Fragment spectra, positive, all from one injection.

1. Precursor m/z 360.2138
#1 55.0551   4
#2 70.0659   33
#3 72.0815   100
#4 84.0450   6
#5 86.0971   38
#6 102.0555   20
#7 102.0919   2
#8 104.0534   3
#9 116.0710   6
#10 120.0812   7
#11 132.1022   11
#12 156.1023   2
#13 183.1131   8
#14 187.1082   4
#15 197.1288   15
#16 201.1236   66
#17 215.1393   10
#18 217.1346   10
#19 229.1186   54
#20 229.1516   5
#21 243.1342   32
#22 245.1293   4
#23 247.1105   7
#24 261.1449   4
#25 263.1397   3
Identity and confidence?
Likely formula C16H29N3O6 ([M+H]+, ion C16H30N3O6+). Confidence 0.99. It comes off at 1.9 min.
Ranked candidates for C16H29N3O6 [M+H]+: 6% Val-Glu-Leu, CC(C)CC(NC(=O)C(CCC(=O)O)NC(=O)C(N)C(C)C)C(=O)O; 4% Glu-Val-Leu, CC(C)CC(NC(=O)C(NC(=O)C(N)CCC(=O)O)C(C)C)C(=O)O; 90% none of these
Peak assignments: m/z 55.0551 C4H7+; m/z 70.0659 C4H8N+; m/z 72.0815 C4H10N+; m/z 84.0450 C4H6NO+; m/z 86.0971 C5H12N+; m/z 102.0555 C4H8NO2+; m/z 116.0710 C5H10NO2+; m/z 120.0812 C8H10N+; m/z 132.1022 C6H14NO2+; m/z 183.1131 C9H15N2O2+; m/z 197.1288 C10H17N2O2+; m/z 201.1236 C9H17N2O3+; m/z 215.1393 C10H19N2O3+; m/z 217.1346 C13H17N2O+; m/z 229.1186 C10H17N2O4+; m/z 243.1342 C11H19N2O4+; m/z 245.1293 C14H17N2O2+; m/z 261.1449 C11H21N2O5+ (C5H9NO lost)

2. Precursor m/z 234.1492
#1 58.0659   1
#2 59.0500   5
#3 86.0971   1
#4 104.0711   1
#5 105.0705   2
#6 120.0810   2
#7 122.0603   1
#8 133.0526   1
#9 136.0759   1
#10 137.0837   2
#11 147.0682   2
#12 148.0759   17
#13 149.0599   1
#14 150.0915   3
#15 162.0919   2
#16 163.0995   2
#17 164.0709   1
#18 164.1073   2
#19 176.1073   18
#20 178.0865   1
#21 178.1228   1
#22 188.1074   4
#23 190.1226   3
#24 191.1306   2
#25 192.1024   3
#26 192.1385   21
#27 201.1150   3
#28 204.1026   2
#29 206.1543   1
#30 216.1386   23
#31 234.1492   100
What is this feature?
Ion formula C14H20NO2+; adduct and structure open. Confidence 0.97. It comes off at 1.9 min.
Peak assignments: m/z 59.0500 C3H7O+; m/z 105.0705 C8H9+; m/z 120.0810 C8H10N+; m/z 137.0837 C8H11NO+•; m/z 147.0682 C9H9NO+•; m/z 148.0759 C9H10NO+ (C5H10O lost); m/z 150.0915 C9H12NO+ (C5H8O lost); m/z 162.0919 C10H12NO+ (C4H8O lost); m/z 164.0709 C9H10NO2+ (C5H10 lost); m/z 164.1073 C10H14NO+ (C4H6O lost); m/z 176.1073 C11H14NO+ (C3H6O lost); m/z 178.0865 C10H12NO2+ (C4H8 lost); m/z 178.1228 C11H16NO+ (C3H4O lost); m/z 188.1074 C12H14NO+ (C2H6O lost); m/z 190.1226 C12H16NO+ (C2H4O lost); m/z 192.1024 C11H14NO2+ (C3H6 lost); m/z 192.1385 C12H18NO+ (C2H2O lost); m/z 201.1150 C13H15NO+•; m/z 204.1026 C12H14NO2+ (C2H6 lost); m/z 216.1386 C14H18NO+ (H2O lost); m/z 234.1492 C14H20NO2+ (precursor)

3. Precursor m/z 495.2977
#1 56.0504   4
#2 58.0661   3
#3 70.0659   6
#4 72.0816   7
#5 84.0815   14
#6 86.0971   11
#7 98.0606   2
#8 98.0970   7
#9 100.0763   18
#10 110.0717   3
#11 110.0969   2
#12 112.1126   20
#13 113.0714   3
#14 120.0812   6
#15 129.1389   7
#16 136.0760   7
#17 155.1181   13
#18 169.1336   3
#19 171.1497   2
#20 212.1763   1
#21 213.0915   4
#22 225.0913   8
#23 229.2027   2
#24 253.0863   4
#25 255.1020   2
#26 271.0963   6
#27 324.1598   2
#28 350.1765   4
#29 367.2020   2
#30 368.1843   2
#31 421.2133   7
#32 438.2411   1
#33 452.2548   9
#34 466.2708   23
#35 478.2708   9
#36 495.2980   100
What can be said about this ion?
Likely formula C28H38N4O4 ([M+H]+, ion C28H39N4O4+). Class: Macrolactams. Confidence 0.94. It comes off at 1.9 min.
Ranked candidates for C28H38N4O4 [M+H]+: 17% O=C1CC2NCCCNCCCCN(CCCN1)C(=O)CCc1ccc(O)c(c1)Oc1ccc2cc1 (in silico); 3% O=C1CC2NCCCNCCCCN(CCCN1)C(=O)C(Cc1ccc(O)cc1)c1cc2ccc1O (in silico); 80% none of these
Peak assignments: m/z 56.0504 C3H6N+; m/z 58.0661 C3H8N+; m/z 70.0659 C4H8N+; m/z 72.0816 C4H10N+; m/z 84.0815 C5H10N+; m/z 86.0971 C5H12N+; m/z 98.0606 C5H8NO+; m/z 98.0970 C6H12N+; m/z 100.0763 C5H10NO+; m/z 110.0717 C5H8N3+; m/z 110.0969 C7H12N+; m/z 112.1126 C7H14N+; m/z 113.0714 C5H9N2O+; m/z 120.0812 C8H10N+; m/z 129.1389 C7H17N2+; m/z 136.0760 C8H10NO+; m/z 155.1181 C8H15N2O+; m/z 169.1336 C9H17N2O+; m/z 171.1497 C9H19N2O+; m/z 212.1763 C11H22N3O+; m/z 213.0915 C14H13O2+; m/z 225.0913 C15H13O2+; m/z 229.2027 C11H25N4O+; m/z 253.0863 C16H13O3+; m/z 255.1020 C16H15O3+; m/z 271.0963 C16H15O4+; m/z 324.1598 C20H22NO3+; m/z 350.1765 C22H24NO3+; m/z 367.2020 C22H27N2O3+; m/z 368.1843 C20H24N4O3+•; m/z 421.2133 C25H29N2O4+ (C3H10N2 lost); m/z 438.2411 C25H32N3O4+ (C3H7N lost); m/z 452.2548 C26H34N3O4+ (C2H5N lost); m/z 466.2708 C27H36N3O4+ (CH3N lost); m/z 478.2708 C28H36N3O4+ (NH3 lost); m/z 495.2980 C28H39N4O4+ (precursor)

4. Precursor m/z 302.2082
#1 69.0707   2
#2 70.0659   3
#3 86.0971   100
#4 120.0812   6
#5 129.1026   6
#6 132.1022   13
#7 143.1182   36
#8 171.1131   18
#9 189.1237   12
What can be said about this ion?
Likely formula C14H27N3O4 ([M+H]+, ion C14H28N3O4+). Confidence 1.00. It comes off at 2.1 min.
Peak assignments: m/z 86.0971 C5H12N+; m/z 120.0812 C8H10N+; m/z 129.1026 C6H13N2O+; m/z 132.1022 C6H14NO2+; m/z 143.1182 C7H15N2O+; m/z 171.1131 C8H15N2O2+; m/z 189.1237 C8H17N2O3+

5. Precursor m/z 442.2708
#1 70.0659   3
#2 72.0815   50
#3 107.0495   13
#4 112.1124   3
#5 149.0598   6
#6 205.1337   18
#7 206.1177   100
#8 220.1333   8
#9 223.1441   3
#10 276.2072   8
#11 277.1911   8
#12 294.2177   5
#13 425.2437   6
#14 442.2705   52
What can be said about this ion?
Likely formula C25H35N3O4 ([M+H]+, ion C25H36N3O4+). Class: Phenols. Confidence 0.97. It comes off at 2.2 min.
Ranked candidates for C25H35N3O4 [M+H]+: 17% NCCCCN(CCCNC(=O)CCc1ccc(O)cc1)C(=O)CCc1ccc(O)cc1 (in silico); 3% O=C(CCc1ccc(O)cc1)NCCCCNCCCNC(=O)CCc1ccc(O)cc1 (in silico); 80% none of these
Peak assignments: m/z 72.0815 C4H10N+; m/z 107.0495 C7H7O+; m/z 149.0598 C9H9O2+; m/z 205.1337 C12H17N2O+; m/z 206.1177 C12H16NO2+; m/z 220.1333 C13H18NO2+; m/z 276.2072 C16H26N3O+; m/z 277.1911 C16H25N2O2+; m/z 294.2177 C16H28N3O2+; m/z 425.2437 C25H33N2O4+ (NH3 lost); m/z 442.2705 C25H36N3O4+ (precursor)

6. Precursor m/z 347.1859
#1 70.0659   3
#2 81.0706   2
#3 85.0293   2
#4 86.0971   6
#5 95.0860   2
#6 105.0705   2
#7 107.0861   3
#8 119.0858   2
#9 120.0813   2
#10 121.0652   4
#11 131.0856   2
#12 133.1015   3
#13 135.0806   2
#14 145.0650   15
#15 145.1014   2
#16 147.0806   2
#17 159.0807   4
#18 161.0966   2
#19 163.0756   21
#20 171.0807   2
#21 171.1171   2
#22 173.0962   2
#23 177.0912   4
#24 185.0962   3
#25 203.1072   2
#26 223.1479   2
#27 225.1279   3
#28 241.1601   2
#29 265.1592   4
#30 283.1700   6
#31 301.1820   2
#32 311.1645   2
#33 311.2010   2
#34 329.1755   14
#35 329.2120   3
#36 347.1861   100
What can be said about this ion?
The ion is best explained as C20H27O5+. It comes off at 2.4 min.
Peak assignments: m/z 81.0706 C6H9+; m/z 85.0293 C4H5O2+; m/z 95.0860 C7H11+; m/z 105.0705 C8H9+; m/z 107.0861 C8H11+; m/z 119.0858 C9H11+; m/z 121.0652 C8H9O+; m/z 131.0856 C10H11+; m/z 133.1015 C10H13+; m/z 135.0806 C9H11O+; m/z 145.0650 C10H9O+; m/z 145.1014 C11H13+; m/z 147.0806 C10H11O+; m/z 159.0807 C11H11O+; m/z 161.0966 C11H13O+; m/z 163.0756 C10H11O2+; m/z 171.0807 C12H11O+; m/z 171.1171 C13H15+; m/z 173.0962 C12H13O+; m/z 177.0912 C11H13O2+; m/z 185.0962 C13H13O+; m/z 203.1072 C13H15O2+; m/z 223.1479 C17H19+; m/z 225.1279 C16H17O+; m/z 241.1601 C17H21O+; m/z 265.1592 C19H21O+ (CH6O4 lost); m/z 283.1700 C19H23O2+ (CH2O2 + H2O lost); m/z 311.1645 C20H23O3+ (2 H2O lost); m/z 329.1755 C20H25O4+ (H2O lost); m/z 347.1861 C20H27O5+ (precursor)

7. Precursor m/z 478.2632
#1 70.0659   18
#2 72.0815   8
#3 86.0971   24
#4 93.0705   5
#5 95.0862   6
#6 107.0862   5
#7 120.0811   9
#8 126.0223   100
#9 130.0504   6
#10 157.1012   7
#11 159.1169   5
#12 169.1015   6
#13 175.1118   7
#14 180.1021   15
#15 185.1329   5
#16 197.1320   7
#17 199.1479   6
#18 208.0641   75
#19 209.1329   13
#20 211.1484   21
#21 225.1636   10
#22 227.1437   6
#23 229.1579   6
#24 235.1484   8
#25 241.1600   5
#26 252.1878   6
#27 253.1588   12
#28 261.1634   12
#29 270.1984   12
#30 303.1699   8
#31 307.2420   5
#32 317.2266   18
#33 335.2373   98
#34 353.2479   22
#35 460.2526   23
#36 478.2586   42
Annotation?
Ion formula C26H40NO5S+; adduct and structure open. Class: Steroids and steroid derivatives. Confidence 1.00. It comes off at 2.6 min.
Peak assignments: m/z 70.0659 C4H8N+; m/z 72.0815 C4H10N+; m/z 86.0971 C5H12N+; m/z 93.0705 C7H9+; m/z 95.0862 C7H11+; m/z 107.0862 C8H11+; m/z 120.0811 C8H10N+; m/z 126.0223 C2H8NO3S+; m/z 130.0504 C5H8NO3+; m/z 157.1012 C12H13+; m/z 159.1169 C12H15+; m/z 169.1015 C13H13+; m/z 175.1118 C12H15O+; m/z 180.1021 C10H14NO2+; m/z 185.1329 C14H17+; m/z 197.1320 C15H17+; m/z 199.1479 C15H19+; m/z 208.0641 C7H14NO4S+; m/z 209.1329 C16H17+; m/z 211.1484 C16H19+; m/z 225.1636 C17H21+; m/z 227.1437 C16H19O+; m/z 235.1484 C18H19+; m/z 241.1600 C17H21O+; m/z 253.1588 C18H21O+; m/z 261.1634 C20H21+; m/z 270.1984 C19H26O+•; m/z 307.2420 C23H31+; m/z 317.2266 C24H29+; m/z 335.2373 C24H31O+; m/z 353.2479 C24H33O2+; m/z 460.2526 C26H38NO4S+ (H2O lost); m/z 478.2586 C26H40NO5S+ (precursor)

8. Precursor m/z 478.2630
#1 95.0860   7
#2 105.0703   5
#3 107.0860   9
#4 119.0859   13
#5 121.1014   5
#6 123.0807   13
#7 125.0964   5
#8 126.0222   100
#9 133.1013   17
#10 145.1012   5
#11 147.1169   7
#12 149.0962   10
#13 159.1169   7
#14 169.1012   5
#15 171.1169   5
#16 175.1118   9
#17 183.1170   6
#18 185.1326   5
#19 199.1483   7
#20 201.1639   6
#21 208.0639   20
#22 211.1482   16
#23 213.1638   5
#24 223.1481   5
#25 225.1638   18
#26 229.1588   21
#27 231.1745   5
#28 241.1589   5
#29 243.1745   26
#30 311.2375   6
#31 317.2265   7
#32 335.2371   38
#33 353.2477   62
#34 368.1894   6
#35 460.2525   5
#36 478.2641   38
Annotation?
Ion formula C26H40NO5S+; adduct and structure open. Class: Steroids and steroid derivatives. Confidence 0.99. It comes off at 2.8 min.
Peak assignments: m/z 95.0860 C7H11+; m/z 105.0703 C8H9+; m/z 107.0860 C8H11+; m/z 119.0859 C9H11+; m/z 121.1014 C9H13+; m/z 123.0807 C8H11O+; m/z 125.0964 C8H13O+; m/z 126.0222 C2H8NO3S+; m/z 133.1013 C10H13+; m/z 145.1012 C11H13+; m/z 147.1169 C11H15+; m/z 149.0962 C10H13O+; m/z 159.1169 C12H15+; m/z 169.1012 C13H13+; m/z 171.1169 C13H15+; m/z 175.1118 C12H15O+; m/z 183.1170 C14H15+; m/z 185.1326 C14H17+; m/z 199.1483 C15H19+; m/z 201.1639 C15H21+; m/z 208.0639 C7H14NO4S+; m/z 211.1482 C16H19+; m/z 213.1638 C16H21+; m/z 223.1481 C17H19+; m/z 225.1638 C17H21+; m/z 229.1588 C16H21O+; m/z 231.1745 C16H23O+; m/z 241.1589 C17H21O+; m/z 243.1745 C17H23O+; m/z 311.2375 C22H31O+; m/z 317.2265 C24H29+; m/z 335.2371 C24H31O+; m/z 353.2477 C24H33O2+; m/z 368.1894 C19H30NO4S+; m/z 460.2525 C26H38NO4S+ (H2O lost); m/z 478.2641 C26H40NO5S+ (precursor)

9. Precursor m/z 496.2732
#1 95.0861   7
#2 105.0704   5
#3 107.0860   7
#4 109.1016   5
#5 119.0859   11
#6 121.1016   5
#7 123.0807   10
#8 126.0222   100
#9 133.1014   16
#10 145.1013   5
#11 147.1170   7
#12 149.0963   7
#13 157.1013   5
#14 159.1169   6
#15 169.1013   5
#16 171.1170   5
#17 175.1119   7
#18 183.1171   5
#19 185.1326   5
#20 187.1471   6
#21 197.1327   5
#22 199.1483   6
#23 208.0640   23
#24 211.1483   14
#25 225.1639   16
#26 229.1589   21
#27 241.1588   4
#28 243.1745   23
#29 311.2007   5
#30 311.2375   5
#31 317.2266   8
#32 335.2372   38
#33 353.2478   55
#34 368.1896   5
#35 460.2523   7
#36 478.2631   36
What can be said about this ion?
Likely formula C26H41NO6S ([M+H]+, ion C26H42NO6S+). Class: Steroids and steroid derivatives. Confidence 0.81. It comes off at 2.8 min.
Ranked candidates for C26H41NO6S [M+H]+: 12% CC(CCC(=O)NCCS(=O)(=O)O)C1CCC2C3CCC4CC(=O)CCC4(C)C3=CC(O)C12C (in silico); 4% CC(CCC(=O)NCCS(=O)(=O)O)C1CCC2C3CC(O)C4=CC(=O)CCC4(C)C3CCC12C (in silico); 84% none of these
Peak assignments: m/z 95.0861 C7H11+; m/z 105.0704 C8H9+; m/z 107.0860 C8H11+; m/z 109.1016 C8H13+; m/z 119.0859 C9H11+; m/z 121.1016 C9H13+; m/z 123.0807 C8H11O+; m/z 126.0222 C2H8NO3S+; m/z 133.1014 C10H13+; m/z 145.1013 C11H13+; m/z 147.1170 C11H15+; m/z 149.0963 C10H13O+; m/z 157.1013 C12H13+; m/z 159.1169 C12H15+; m/z 169.1013 C13H13+; m/z 171.1170 C13H15+; m/z 175.1119 C12H15O+; m/z 183.1171 C14H15+; m/z 185.1326 C14H17+; m/z 197.1327 C15H17+; m/z 199.1483 C15H19+; m/z 208.0640 C7H14NO4S+; m/z 211.1483 C16H19+; m/z 225.1639 C17H21+; m/z 229.1589 C16H21O+; m/z 241.1588 C17H21O+; m/z 243.1745 C17H23O+; m/z 311.2007 C21H27O2+; m/z 311.2375 C22H31O+; m/z 317.2266 C24H29+; m/z 335.2372 C24H31O+; m/z 353.2478 C24H33O2+; m/z 368.1896 C19H30NO4S+; m/z 460.2523 C26H38NO4S+ (2 H2O lost); m/z 478.2631 C26H40NO5S+ (H2O lost)

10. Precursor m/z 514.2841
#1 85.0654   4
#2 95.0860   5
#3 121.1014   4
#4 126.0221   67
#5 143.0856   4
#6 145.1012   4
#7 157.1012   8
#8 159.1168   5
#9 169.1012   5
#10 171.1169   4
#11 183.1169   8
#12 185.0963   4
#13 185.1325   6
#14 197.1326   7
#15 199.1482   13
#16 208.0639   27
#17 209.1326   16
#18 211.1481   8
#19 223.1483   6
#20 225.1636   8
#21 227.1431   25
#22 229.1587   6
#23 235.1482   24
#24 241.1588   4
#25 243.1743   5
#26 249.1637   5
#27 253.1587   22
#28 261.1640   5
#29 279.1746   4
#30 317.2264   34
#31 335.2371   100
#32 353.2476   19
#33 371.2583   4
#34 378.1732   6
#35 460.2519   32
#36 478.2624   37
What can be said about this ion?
Ion formula C26H44NO7S+; adduct and structure open. Class: Steroids and steroid derivatives. Confidence 1.00. It comes off at 2.8 min.
Peak assignments: m/z 85.0654 C5H9O+; m/z 95.0860 C7H11+; m/z 126.0221 C2H8NO3S+; m/z 145.1012 C11H13+; m/z 157.1012 C12H13+; m/z 159.1168 C12H15+; m/z 169.1012 C13H13+; m/z 183.1169 C14H15+; m/z 185.1325 C14H17+; m/z 197.1326 C15H17+; m/z 199.1482 C15H19+; m/z 208.0639 C7H14NO4S+; m/z 209.1326 C16H17+; m/z 211.1481 C16H19+; m/z 223.1483 C17H19+; m/z 225.1636 C17H21+; m/z 227.1431 C16H19O+; m/z 229.1587 C16H21O+; m/z 235.1482 C18H19+; m/z 243.1743 C17H23O+; m/z 249.1637 C19H21+; m/z 253.1587 C18H21O+; m/z 261.1640 C20H21+; m/z 317.2264 C24H29+; m/z 335.2371 C24H31O+; m/z 353.2476 C24H33O2+; m/z 460.2519 C26H38NO4S+ (3 H2O lost); m/z 478.2624 C26H40NO5S+ (2 H2O lost)

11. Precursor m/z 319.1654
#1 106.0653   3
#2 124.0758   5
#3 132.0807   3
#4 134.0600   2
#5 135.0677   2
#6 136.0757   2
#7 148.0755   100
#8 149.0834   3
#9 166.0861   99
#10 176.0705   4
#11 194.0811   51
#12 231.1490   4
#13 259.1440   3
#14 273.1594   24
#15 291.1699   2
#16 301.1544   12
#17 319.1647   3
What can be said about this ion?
Ion formula C17H23N2O4+; adduct and structure open. Confidence 1.00. It comes off at 2.9 min.
Peak assignments: m/z 124.0758 C7H10NO+; m/z 148.0755 C9H10NO+; m/z 166.0861 C9H12NO2+; m/z 194.0811 C10H12NO3+; m/z 231.1490 C14H19N2O+ (C3H4O3 lost); m/z 273.1594 C16H21N2O2+ (CH2O2 lost); m/z 301.1544 C17H21N2O3+ (H2O lost); m/z 319.1647 C17H23N2O4+ (precursor)

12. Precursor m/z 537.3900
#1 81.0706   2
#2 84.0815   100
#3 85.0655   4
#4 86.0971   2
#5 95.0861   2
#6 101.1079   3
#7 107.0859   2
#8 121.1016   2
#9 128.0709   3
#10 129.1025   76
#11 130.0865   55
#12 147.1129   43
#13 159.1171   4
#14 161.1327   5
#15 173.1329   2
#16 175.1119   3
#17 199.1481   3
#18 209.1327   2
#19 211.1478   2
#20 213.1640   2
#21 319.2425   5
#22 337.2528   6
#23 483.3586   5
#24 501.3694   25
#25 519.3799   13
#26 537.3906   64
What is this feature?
Likely formula C30H52N2O6 ([M+H]+, ion C30H53N2O6+). Confidence 0.97. It comes off at 3.1 min.
Ranked candidates for C30H52N2O6 [M+H]+: 7% Lys-bMCA, CC(CCC(=O)NC(CCCCN)C(=O)O)C1CCC2C3C(O)C(O)C4CC(O)CCC4(C)C3CCC12C (in silico); 5% Lys-CA, CC(CCC(=O)NC(CCCCN)C(=O)O)C1CCC2C3C(O)CC4CC(O)CCC4(C)C3CC(O)C12C; 88% none of these
Peak assignments: m/z 84.0815 C5H10N+; m/z 129.1025 C6H13N2O+; m/z 130.0865 C6H12NO2+; m/z 147.1129 C6H15N2O2+; m/z 159.1171 C12H15+; m/z 161.1327 C12H17+; m/z 483.3586 C30H47N2O3+ (3 H2O lost); m/z 501.3694 C30H49N2O4+ (2 H2O lost); m/z 519.3799 C30H51N2O5+ (H2O lost); m/z 537.3906 C30H53N2O6+ (precursor)

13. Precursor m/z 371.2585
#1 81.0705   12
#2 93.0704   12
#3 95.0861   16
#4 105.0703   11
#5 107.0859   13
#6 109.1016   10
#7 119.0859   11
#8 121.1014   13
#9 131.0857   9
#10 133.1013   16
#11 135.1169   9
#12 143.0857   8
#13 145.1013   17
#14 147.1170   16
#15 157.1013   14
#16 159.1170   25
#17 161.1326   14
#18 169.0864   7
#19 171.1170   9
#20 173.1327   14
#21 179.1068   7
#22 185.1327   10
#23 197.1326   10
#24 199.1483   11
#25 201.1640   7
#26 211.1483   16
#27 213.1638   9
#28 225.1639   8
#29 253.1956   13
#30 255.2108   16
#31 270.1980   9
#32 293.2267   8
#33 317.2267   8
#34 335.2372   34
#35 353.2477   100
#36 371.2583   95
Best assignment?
Ion formula C24H35O3+; adduct and structure open. Class: Steroids and steroid derivatives. Confidence 1.00. It comes off at 3.2 min.
Peak assignments: m/z 81.0705 C6H9+; m/z 93.0704 C7H9+; m/z 95.0861 C7H11+; m/z 105.0703 C8H9+; m/z 107.0859 C8H11+; m/z 109.1016 C8H13+; m/z 119.0859 C9H11+; m/z 121.1014 C9H13+; m/z 131.0857 C10H11+; m/z 133.1013 C10H13+; m/z 135.1169 C10H15+; m/z 143.0857 C11H11+; m/z 145.1013 C11H13+; m/z 147.1170 C11H15+; m/z 157.1013 C12H13+; m/z 159.1170 C12H15+; m/z 161.1326 C12H17+; m/z 169.0864 C9H13O3+; m/z 171.1170 C13H15+; m/z 173.1327 C13H17+; m/z 179.1068 C11H15O2+; m/z 185.1327 C14H17+; m/z 197.1326 C15H17+; m/z 199.1483 C15H19+; m/z 201.1640 C15H21+; m/z 211.1483 C16H19+; m/z 213.1638 C16H21+; m/z 225.1639 C17H21+; m/z 253.1956 C19H25+; m/z 255.2108 C19H27+; m/z 293.2267 C22H29+ (C2H6O3 lost); m/z 317.2267 C24H29+ (3 H2O lost); m/z 335.2372 C24H31O+ (2 H2O lost); m/z 353.2477 C24H33O2+ (H2O lost); m/z 371.2583 C24H35O3+ (precursor)

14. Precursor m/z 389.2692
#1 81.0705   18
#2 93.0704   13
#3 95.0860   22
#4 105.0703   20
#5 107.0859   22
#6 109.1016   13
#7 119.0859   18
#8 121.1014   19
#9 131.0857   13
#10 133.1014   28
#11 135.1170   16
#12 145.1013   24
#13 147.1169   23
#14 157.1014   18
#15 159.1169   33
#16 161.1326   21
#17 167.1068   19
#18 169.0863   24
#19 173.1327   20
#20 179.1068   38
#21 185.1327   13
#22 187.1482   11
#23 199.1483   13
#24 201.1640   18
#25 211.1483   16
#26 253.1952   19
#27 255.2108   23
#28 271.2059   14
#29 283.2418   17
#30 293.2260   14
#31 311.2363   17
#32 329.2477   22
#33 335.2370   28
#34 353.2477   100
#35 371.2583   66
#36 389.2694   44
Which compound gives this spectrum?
Ion formula C24H37O4+; adduct and structure open. Class: Steroids and steroid derivatives. Confidence 1.00. It comes off at 3.3 min.
Peak assignments: m/z 81.0705 C6H9+; m/z 93.0704 C7H9+; m/z 95.0860 C7H11+; m/z 105.0703 C8H9+; m/z 107.0859 C8H11+; m/z 109.1016 C8H13+; m/z 119.0859 C9H11+; m/z 121.1014 C9H13+; m/z 131.0857 C10H11+; m/z 133.1014 C10H13+; m/z 135.1170 C10H15+; m/z 145.1013 C11H13+; m/z 147.1169 C11H15+; m/z 157.1014 C12H13+; m/z 159.1169 C12H15+; m/z 161.1326 C12H17+; m/z 167.1068 C10H15O2+; m/z 169.0863 C9H13O3+; m/z 173.1327 C13H17+; m/z 179.1068 C11H15O2+; m/z 185.1327 C14H17+; m/z 187.1482 C14H19+; m/z 199.1483 C15H19+; m/z 201.1640 C15H21+; m/z 211.1483 C16H19+; m/z 253.1952 C19H25+; m/z 255.2108 C19H27+; m/z 271.2059 C19H27O+; m/z 283.2418 C21H31+; m/z 293.2260 C22H29+ (C2H8O4 lost); m/z 311.2363 C22H31O+ (C2H6O3 lost); m/z 329.2477 C22H33O2+ (C2H4O2 lost); m/z 335.2370 C24H31O+ (3 H2O lost); m/z 353.2477 C24H33O2+ (2 H2O lost); m/z 371.2583 C24H35O3+ (H2O lost); m/z 389.2694 C24H37O4+ (precursor)

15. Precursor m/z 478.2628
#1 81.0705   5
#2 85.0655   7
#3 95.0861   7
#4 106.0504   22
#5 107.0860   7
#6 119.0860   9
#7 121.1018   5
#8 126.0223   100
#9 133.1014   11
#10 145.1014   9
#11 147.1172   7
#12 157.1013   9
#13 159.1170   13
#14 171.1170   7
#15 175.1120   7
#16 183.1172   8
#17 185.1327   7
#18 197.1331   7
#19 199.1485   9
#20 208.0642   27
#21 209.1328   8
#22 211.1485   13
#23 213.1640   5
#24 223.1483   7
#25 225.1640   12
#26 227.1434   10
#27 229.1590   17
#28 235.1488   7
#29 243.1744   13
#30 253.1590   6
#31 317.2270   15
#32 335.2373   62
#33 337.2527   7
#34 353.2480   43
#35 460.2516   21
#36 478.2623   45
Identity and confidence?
Ion formula C26H40NO5S+; adduct and structure open. Class: Steroids and steroid derivatives. Confidence 0.99. It comes off at 3.3 min.
Peak assignments: m/z 81.0705 C6H9+; m/z 85.0655 C5H9O+; m/z 95.0861 C7H11+; m/z 106.0504 C3H8NO3+; m/z 107.0860 C8H11+; m/z 119.0860 C9H11+; m/z 121.1018 C9H13+; m/z 126.0223 C2H8NO3S+; m/z 133.1014 C10H13+; m/z 145.1014 C11H13+; m/z 147.1172 C11H15+; m/z 157.1013 C12H13+; m/z 159.1170 C12H15+; m/z 171.1170 C13H15+; m/z 175.1120 C12H15O+; m/z 183.1172 C14H15+; m/z 185.1327 C14H17+; m/z 197.1331 C15H17+; m/z 199.1485 C15H19+; m/z 208.0642 C7H14NO4S+; m/z 209.1328 C16H17+; m/z 211.1485 C16H19+; m/z 213.1640 C16H21+; m/z 223.1483 C17H19+; m/z 225.1640 C17H21+; m/z 227.1434 C16H19O+; m/z 229.1590 C16H21O+; m/z 235.1488 C18H19+; m/z 243.1744 C17H23O+; m/z 253.1590 C18H21O+; m/z 317.2270 C24H29+; m/z 335.2373 C24H31O+; m/z 337.2527 C24H33O+; m/z 353.2480 C24H33O2+; m/z 460.2516 C26H38NO4S+ (H2O lost); m/z 478.2623 C26H40NO5S+ (precursor)

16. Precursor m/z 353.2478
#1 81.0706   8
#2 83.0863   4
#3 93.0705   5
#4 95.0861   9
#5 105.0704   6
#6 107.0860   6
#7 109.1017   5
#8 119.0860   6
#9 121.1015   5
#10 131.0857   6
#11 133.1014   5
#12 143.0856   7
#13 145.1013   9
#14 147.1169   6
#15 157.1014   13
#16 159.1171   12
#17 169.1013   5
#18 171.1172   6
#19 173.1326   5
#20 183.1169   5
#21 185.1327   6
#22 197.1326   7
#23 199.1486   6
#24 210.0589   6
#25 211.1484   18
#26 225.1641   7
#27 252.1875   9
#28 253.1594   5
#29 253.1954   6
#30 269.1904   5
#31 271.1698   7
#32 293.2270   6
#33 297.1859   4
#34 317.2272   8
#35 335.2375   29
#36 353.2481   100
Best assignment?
Ion formula C24H33O2+; adduct and structure open. Class: Steroids and steroid derivatives. Confidence 0.99. It comes off at 3.3 min.
Peak assignments: m/z 81.0706 C6H9+; m/z 83.0863 C6H11+; m/z 93.0705 C7H9+; m/z 95.0861 C7H11+; m/z 105.0704 C8H9+; m/z 107.0860 C8H11+; m/z 109.1017 C8H13+; m/z 119.0860 C9H11+; m/z 121.1015 C9H13+; m/z 131.0857 C10H11+; m/z 133.1014 C10H13+; m/z 143.0856 C11H11+; m/z 145.1013 C11H13+; m/z 147.1169 C11H15+; m/z 157.1014 C12H13+; m/z 159.1171 C12H15+; m/z 169.1013 C13H13+; m/z 171.1172 C13H15+; m/z 173.1326 C13H17+; m/z 183.1169 C14H15+; m/z 185.1327 C14H17+; m/z 197.1326 C15H17+; m/z 199.1486 C15H19+; m/z 211.1484 C16H19+; m/z 225.1641 C17H21+; m/z 252.1875 C19H24+•; m/z 253.1594 C18H21O+; m/z 253.1954 C19H25+; m/z 269.1904 C19H25O+ (C5H8O lost); m/z 271.1698 C18H23O2+ (C6H10 lost); m/z 293.2270 C22H29+ (C2H4O2 lost); m/z 297.1859 C20H25O2+ (C4H8 lost); m/z 317.2272 C24H29+ (2 H2O lost); m/z 335.2375 C24H31O+ (H2O lost); m/z 353.2481 C24H33O2+ (precursor)

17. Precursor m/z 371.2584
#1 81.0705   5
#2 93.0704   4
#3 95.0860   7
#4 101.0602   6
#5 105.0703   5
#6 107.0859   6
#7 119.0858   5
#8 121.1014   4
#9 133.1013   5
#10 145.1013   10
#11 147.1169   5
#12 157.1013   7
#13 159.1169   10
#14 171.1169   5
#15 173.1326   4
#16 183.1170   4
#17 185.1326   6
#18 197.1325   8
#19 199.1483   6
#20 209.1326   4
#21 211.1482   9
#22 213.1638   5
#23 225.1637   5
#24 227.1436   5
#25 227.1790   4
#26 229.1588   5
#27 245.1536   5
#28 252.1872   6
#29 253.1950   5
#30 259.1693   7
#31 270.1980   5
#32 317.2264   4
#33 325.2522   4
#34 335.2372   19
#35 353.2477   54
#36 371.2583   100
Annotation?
Ion formula C24H35O3+; adduct and structure open. Class: Steroids and steroid derivatives. Confidence 1.00. It comes off at 3.5 min.
Peak assignments: m/z 81.0705 C6H9+; m/z 93.0704 C7H9+; m/z 95.0860 C7H11+; m/z 101.0602 C5H9O2+; m/z 105.0703 C8H9+; m/z 107.0859 C8H11+; m/z 119.0858 C9H11+; m/z 121.1014 C9H13+; m/z 133.1013 C10H13+; m/z 145.1013 C11H13+; m/z 147.1169 C11H15+; m/z 157.1013 C12H13+; m/z 159.1169 C12H15+; m/z 171.1169 C13H15+; m/z 173.1326 C13H17+; m/z 183.1170 C14H15+; m/z 185.1326 C14H17+; m/z 197.1325 C15H17+; m/z 199.1483 C15H19+; m/z 209.1326 C16H17+; m/z 211.1482 C16H19+; m/z 213.1638 C16H21+; m/z 225.1637 C17H21+; m/z 227.1436 C16H19O+; m/z 227.1790 C17H23+; m/z 229.1588 C16H21O+; m/z 245.1536 C16H21O2+; m/z 252.1872 C19H24+•; m/z 253.1950 C19H25+; m/z 259.1693 C17H23O2+; m/z 317.2264 C24H29+ (3 H2O lost); m/z 325.2522 C23H33O+ (CH2O2 lost); m/z 335.2372 C24H31O+ (2 H2O lost); m/z 353.2477 C24H33O2+ (H2O lost); m/z 371.2583 C24H35O3+ (precursor)

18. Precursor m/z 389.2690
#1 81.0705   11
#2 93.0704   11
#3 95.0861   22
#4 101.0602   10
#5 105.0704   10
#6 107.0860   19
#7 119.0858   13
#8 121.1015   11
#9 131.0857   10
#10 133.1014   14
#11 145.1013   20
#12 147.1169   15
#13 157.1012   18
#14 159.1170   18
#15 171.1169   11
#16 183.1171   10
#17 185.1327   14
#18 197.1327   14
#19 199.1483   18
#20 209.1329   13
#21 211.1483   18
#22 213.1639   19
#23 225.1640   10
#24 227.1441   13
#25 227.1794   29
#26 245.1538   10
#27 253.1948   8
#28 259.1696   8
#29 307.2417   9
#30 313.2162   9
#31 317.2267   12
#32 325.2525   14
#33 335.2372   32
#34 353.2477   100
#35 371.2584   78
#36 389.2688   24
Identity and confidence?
Ion formula C24H37O4+; adduct and structure open. Class: Steroids and steroid derivatives. Confidence 1.00. It comes off at 3.5 min.
Peak assignments: m/z 81.0705 C6H9+; m/z 93.0704 C7H9+; m/z 95.0861 C7H11+; m/z 101.0602 C5H9O2+; m/z 105.0704 C8H9+; m/z 107.0860 C8H11+; m/z 119.0858 C9H11+; m/z 121.1015 C9H13+; m/z 131.0857 C10H11+; m/z 133.1014 C10H13+; m/z 145.1013 C11H13+; m/z 147.1169 C11H15+; m/z 157.1012 C12H13+; m/z 159.1170 C12H15+; m/z 171.1169 C13H15+; m/z 183.1171 C14H15+; m/z 185.1327 C14H17+; m/z 197.1327 C15H17+; m/z 199.1483 C15H19+; m/z 209.1329 C16H17+; m/z 211.1483 C16H19+; m/z 213.1639 C16H21+; m/z 225.1640 C17H21+; m/z 227.1441 C16H19O+; m/z 227.1794 C17H23+; m/z 245.1538 C16H21O2+; m/z 253.1948 C19H25+; m/z 259.1696 C17H23O2+; m/z 307.2417 C23H31+ (CH6O4 lost); m/z 313.2162 C21H29O2+ (C3H8O2 lost); m/z 317.2267 C24H29+ (H8O4 lost); m/z 325.2525 C23H33O+ (CH2O2 + H2O lost); m/z 335.2372 C24H31O+ (3 H2O lost); m/z 353.2477 C24H33O2+ (2 H2O lost); m/z 371.2584 C24H35O3+ (H2O lost); m/z 389.2688 C24H37O4+ (precursor)

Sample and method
Organism or sample type: Mus musculus
Acquired on: Q Exactive
Dose: 0.3 uM
Material: feces
Genotype: ApoE knockout
Treatment: spike-in Phe-DCA
Data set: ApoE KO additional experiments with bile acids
